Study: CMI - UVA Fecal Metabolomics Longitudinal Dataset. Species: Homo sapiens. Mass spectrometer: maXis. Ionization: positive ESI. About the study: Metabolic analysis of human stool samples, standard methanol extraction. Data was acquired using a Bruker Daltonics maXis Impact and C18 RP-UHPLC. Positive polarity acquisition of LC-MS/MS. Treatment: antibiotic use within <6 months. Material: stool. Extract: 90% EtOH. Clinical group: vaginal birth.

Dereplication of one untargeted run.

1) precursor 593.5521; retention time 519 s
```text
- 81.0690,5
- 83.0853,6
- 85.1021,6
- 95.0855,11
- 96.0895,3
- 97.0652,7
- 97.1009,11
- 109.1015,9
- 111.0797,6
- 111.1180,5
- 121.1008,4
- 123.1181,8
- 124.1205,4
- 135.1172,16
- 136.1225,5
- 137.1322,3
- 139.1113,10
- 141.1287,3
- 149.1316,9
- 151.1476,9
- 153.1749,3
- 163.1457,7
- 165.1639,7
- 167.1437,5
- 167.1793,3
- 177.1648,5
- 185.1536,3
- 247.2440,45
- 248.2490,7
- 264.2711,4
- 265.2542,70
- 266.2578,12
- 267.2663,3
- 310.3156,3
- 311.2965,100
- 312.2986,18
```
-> Composition C38H73O4+; not identified further. Confidence 0.99.
Annotated peaks: 311.2965 = C20H39O2+; 265.2542 = C18H33O+; 247.2440 = C18H31+; 177.1648 = C13H21+; 167.1437 = C11H19O+; 165.1639 = C12H21+; 139.1113 = C9H15O+; 135.1172 = C10H15+; 123.1181 = C9H15+; 121.1008 = C9H13+; 111.1180 = C8H15+; 109.1015 = C8H13+; 97.1009 = C7H13+; 97.0652 = C6H9O+; 95.0855 = C7H11+; 85.1021 = C6H13+; 83.0853 = C6H11+

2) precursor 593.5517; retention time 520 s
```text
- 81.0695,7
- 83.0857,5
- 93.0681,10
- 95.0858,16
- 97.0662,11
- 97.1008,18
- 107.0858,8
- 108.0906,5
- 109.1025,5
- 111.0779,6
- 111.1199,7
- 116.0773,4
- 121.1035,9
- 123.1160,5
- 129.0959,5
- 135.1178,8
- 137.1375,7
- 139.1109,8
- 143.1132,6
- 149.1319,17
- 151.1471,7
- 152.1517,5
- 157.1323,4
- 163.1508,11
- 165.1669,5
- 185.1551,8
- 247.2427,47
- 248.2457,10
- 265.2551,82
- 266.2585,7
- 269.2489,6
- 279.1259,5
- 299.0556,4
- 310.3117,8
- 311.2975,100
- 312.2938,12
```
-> Composition C38H73O4+; not identified further. Class: Fatty Acyls. Confidence 0.99.
Annotated peaks: 311.2975 = C20H39O2+; 269.2489 = C17H33O2+; 265.2551 = C18H33O+; 247.2427 = C18H31+; 185.1551 = C11H21O2+; 135.1178 = C10H15+; 109.1025 = C8H13+; 107.0858 = C8H11+; 97.1008 = C7H13+; 97.0662 = C6H9O+; 95.0858 = C7H11+; 83.0857 = C6H11+; 81.0695 = C6H9+

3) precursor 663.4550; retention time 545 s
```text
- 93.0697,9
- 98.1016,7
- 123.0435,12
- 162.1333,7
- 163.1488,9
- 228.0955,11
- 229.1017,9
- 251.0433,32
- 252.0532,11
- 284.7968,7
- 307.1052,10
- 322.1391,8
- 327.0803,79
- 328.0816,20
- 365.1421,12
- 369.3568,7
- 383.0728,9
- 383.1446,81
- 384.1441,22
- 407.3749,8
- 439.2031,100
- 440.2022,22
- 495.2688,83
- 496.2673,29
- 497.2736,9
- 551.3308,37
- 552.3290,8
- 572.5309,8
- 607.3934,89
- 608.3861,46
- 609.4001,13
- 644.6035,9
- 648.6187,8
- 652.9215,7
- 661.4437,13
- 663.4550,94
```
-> Tentative: Tris(2,4-di-tert-butylphenyl)phosphate (C42H63O4P, [M+H]+), CC(C)(C)c1ccc(OP(=O)(Oc2ccc(C(C)(C)C)cc2C(C)(C)C)Oc2ccc(C(C)(C)C)cc2C(C)(C)C)c(C(C)(C)C)c1, or a close isomer.
Annotated peaks: 663.4550 = C42H64O4P+ precursor; 607.3934 = C38H56O4P+; 551.3308 = C34H48O4P+; 495.2688 = C30H40O4P+; 439.2031 = C26H32O4P+; 383.1446 = C22H24O4P+

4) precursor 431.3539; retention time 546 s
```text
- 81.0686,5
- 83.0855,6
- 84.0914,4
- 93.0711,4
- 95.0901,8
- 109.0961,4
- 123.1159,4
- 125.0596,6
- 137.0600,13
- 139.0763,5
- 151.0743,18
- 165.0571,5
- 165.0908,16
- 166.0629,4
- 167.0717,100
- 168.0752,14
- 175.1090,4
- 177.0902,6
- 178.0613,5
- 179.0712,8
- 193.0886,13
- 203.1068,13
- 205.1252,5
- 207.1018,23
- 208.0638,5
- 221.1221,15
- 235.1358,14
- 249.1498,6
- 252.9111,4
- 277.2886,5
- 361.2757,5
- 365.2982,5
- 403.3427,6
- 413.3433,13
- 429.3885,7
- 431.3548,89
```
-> Composition C28H47O3+; not identified further. Confidence 0.93.
Candidates for C28H46O3 [M+H]+, with the chance of each: CC(=CCC1=C(O)C(C)=C(C)C(=O)C1=O)CCCC(C)CCCC(C)CCCC(C)C, p=12%; CC1=C(C)C2=C(CCC(C)(CCCC(C)CCCC(C)CCCC(C)C)O2)C(=O)C1=O, p=3%; Cc1c(O)cc2c(c1C)OC(C)(CCCC(C)CCCC(C)CCCC(C)C)CC2=O, p=3%; not listed, p=82%
Annotated peaks: 431.3548 = C28H47O3+ precursor; 413.3433 = C28H45O2+; 361.2757 = C23H37O3+; 277.2886 = C20H37+; 249.1498 = C15H21O3+; 207.1018 = C12H15O3+; 203.1068 = C13H15O2+; 179.0712 = C10H11O3+; 167.0717 = C9H11O3+; 165.0908 = C10H13O2+; 139.0763 = C8H11O2+; 137.0600 = C8H9O2+; 125.0596 = C7H9O2+; 83.0855 = C6H11+

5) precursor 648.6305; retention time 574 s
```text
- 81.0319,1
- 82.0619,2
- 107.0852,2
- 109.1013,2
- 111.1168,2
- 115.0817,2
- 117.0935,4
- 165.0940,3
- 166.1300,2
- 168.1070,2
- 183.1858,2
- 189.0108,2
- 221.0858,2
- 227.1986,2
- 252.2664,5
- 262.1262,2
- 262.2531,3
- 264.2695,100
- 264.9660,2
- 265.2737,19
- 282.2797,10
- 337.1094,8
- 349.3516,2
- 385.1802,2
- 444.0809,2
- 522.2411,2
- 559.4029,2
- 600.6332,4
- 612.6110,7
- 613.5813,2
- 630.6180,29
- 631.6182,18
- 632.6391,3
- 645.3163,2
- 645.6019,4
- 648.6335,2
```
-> Level 3: Cer 18:1;O2/24:1 | C42H81NO3 | [M+H]+.
Annotated peaks: 648.6335 = C42H82NO3+ precursor; 630.6180 = C42H80NO2+; 612.6110 = C42H78NO+; 282.2797 = C18H36NO+; 264.2695 = C18H34N+

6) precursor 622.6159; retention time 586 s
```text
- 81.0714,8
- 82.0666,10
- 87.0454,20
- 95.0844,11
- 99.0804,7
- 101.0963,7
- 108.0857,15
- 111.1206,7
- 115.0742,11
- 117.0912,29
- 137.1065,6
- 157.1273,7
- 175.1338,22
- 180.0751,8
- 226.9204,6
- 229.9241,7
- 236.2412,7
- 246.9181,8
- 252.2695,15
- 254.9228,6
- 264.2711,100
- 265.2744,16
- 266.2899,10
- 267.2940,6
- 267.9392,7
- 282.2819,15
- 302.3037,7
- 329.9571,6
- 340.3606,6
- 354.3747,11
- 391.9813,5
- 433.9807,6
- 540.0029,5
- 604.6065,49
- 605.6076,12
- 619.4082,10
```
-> Lipid: Cer 18:1;O2/22:0 (C40H79NO3, [M+H]+).
Annotated peaks: 604.6065 = C40H78NO2+; 354.3747 = C23H48NO+; 340.3606 = C22H46NO+; 282.2819 = C18H36NO+; 264.2711 = C18H34N+; 252.2695 = C17H34N+; 175.1338 = C9H19O3+; 117.0912 = C6H13O2+; 101.0963 = C6H13O+; 99.0804 = C6H11O+; 87.0454 = C4H7O2+
